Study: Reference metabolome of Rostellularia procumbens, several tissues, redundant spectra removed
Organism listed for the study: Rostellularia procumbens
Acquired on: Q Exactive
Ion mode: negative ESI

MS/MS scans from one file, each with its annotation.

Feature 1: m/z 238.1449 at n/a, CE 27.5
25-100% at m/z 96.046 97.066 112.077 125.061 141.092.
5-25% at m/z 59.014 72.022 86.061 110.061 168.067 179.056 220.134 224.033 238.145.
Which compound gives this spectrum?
The ion is C13H20NO3-. Confidence 1.00.
Assigned peaks: 59.014 = C2H3O2-; 86.061 = C4H8NO-; 96.046 = C5H6NO-; 97.066 = C6H9O-; 110.061 = C6H8NO-; 112.077 = C6H10NO-; 125.061 = C7H9O2-; 141.092 = C8H13O2- loss of C5H7NO; 168.067 = C8H10NO3- loss of C5H10; 220.134 = C13H18NO2- loss of H2O; 238.145 = C13H20NO3- (precursor)

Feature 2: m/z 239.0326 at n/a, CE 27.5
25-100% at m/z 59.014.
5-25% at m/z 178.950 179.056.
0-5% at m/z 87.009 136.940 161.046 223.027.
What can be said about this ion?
C7H12O7P- fits the precursor and fragments; [M-H]- of C7H13O7P. Structure not assigned.
Assigned peaks: 59.014 = C2H3O2-; 87.009 = C3H3O3-

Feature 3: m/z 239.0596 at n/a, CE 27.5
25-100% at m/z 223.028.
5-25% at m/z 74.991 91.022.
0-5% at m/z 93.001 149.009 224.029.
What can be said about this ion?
Ion C8H15O6S-; neutral C8H16O6S, RDBE 1; structure open.
Assigned peaks: 74.991 = C2H3OS-; 91.022 = C3H7OS-; 93.001 = C2H5O2S-; 149.009 = C4H5O6- loss of C4H10S; 223.028 = C7H11O6S- loss of CH4
